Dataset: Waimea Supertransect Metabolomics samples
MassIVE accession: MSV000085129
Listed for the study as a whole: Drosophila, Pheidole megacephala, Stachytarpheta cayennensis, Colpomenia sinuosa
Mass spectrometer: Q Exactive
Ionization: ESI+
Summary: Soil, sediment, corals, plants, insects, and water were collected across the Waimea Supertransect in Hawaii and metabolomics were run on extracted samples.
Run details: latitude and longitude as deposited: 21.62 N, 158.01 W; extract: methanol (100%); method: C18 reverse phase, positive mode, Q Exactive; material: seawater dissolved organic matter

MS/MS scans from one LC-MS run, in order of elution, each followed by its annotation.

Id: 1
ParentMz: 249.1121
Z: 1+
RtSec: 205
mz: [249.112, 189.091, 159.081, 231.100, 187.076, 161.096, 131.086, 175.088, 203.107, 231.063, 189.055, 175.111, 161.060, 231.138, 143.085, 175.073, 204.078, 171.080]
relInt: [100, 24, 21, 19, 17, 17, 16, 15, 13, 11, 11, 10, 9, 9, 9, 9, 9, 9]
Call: Composition C14H17O4+; not identified further.
Annotated peaks: 131.086 C10H11+; 143.085 C11H11+; 159.081 C11H11O+ (loss of C3H6O3); 161.060 C10H9O2+ (loss of C4H8O2); 161.096 C11H13O+ (loss of C3H4O3); 171.080 C12H11O+ (loss of C2H6O3); 175.111 C12H15O+ (loss of C2H2O3); 187.076 C12H11O2+ (loss of C2H6O2); 189.055 C11H9O3+ (loss of C3H8O); 189.091 C12H13O2+ (loss of C2H4O2); 203.107 C13H15O2+ (loss of CH2O2); 204.078 C12H12O3+•; 249.112 C14H17O4+ (precursor)

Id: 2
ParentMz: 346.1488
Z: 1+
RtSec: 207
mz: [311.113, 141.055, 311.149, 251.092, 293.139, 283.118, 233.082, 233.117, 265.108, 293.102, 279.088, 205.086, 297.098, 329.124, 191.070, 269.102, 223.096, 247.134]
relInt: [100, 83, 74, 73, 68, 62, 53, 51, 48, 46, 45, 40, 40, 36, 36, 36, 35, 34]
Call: Ion C15H24NO8+, likely [M+NH4]+ of C15H20O8; structure open.
Annotated peaks: 141.055 C7H9O3+; 205.086 C12H13O3+; 223.096 C12H15O4+; 233.082 C13H13O4+; 233.117 C14H17O3+; 251.092 C13H15O5+ (loss of C2H9NO3); 265.108 C14H17O5+ (loss of CH7NO3); 269.102 C13H17O6+ (loss of C2H7NO2); 279.088 C14H15O6+ (loss of CH9NO2); 283.118 C14H19O6+ (loss of CH5NO2); 293.102 C15H17O6+ (loss of 2 H2O + NH3); 297.098 C14H17O7+ (loss of CH7NO); 311.113 C15H19O7+ (loss of H2O + NH3); 329.124 C15H21O8+ (loss of NH3)

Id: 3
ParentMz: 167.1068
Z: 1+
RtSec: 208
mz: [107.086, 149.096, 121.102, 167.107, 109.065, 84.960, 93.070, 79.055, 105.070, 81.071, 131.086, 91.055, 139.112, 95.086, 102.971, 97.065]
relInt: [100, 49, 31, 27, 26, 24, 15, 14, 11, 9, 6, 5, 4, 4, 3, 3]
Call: Composition C10H15O2+; not identified further. May be an in-source fragment.
Annotated peaks: 79.055 C6H7+ (loss of C4H8O2); 81.071 C6H9+ (loss of C4H6O2); 91.055 C7H7+ (loss of C3H8O2); 93.070 C7H9+ (loss of C3H6O2); 105.070 C8H9+ (loss of C2H6O2); 107.086 C8H11+ (loss of C2H4O2); 109.065 C7H9O+ (loss of C3H6O); 121.102 C9H13+ (loss of CH2O2); 131.086 C10H11+ (loss of 2 H2O); 139.112 C9H15O+ (loss of CO); 149.096 C10H13O+ (loss of H2O); 167.107 C10H15O2+ (precursor)

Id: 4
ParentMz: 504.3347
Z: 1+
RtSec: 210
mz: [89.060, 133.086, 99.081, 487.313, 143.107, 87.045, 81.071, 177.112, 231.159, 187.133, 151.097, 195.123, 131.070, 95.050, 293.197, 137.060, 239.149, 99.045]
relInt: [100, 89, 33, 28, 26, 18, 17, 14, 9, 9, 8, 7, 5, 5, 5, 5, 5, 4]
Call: Ion C22H50NO11+, likely [M+NH4]+ of C22H46O11; structure open. Likely class: Organooxygen compounds.
Annotated peaks: 81.071 C6H9+; 87.045 C4H7O2+; 89.060 C4H9O2+; 95.050 C6H7O+; 99.045 C5H7O2+; 99.081 C6H11O+; 131.070 C6H11O3+; 133.086 C6H13O3+; 137.060 C8H9O2+; 143.107 C8H15O2+; 151.097 C6H15O4+; 177.112 C8H17O4+; 187.133 C10H19O3+; 195.123 C8H19O5+; 231.159 C12H23O4+; 239.149 C10H23O6+; 487.313 C22H47O11+ (loss of NH3)

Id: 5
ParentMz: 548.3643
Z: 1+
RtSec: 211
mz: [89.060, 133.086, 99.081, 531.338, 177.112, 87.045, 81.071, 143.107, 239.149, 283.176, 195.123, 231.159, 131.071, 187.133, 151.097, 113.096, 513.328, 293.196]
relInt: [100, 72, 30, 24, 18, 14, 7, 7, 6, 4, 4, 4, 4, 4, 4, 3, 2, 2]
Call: Ion C24H54NO12+, likely [M+NH4]+ of C24H50O12; structure open. Likely class: Organooxygen compounds.
Annotated peaks: 81.071 C6H9+; 87.045 C4H7O2+; 89.060 C4H9O2+; 99.081 C6H11O+; 131.071 C6H11O3+; 133.086 C6H13O3+; 143.107 C8H15O2+; 177.112 C8H17O4+; 195.123 C8H19O5+; 231.159 C12H23O4+; 239.149 C10H23O6+; 283.176 C12H27O7+; 531.338 C24H51O12+ (loss of NH3)
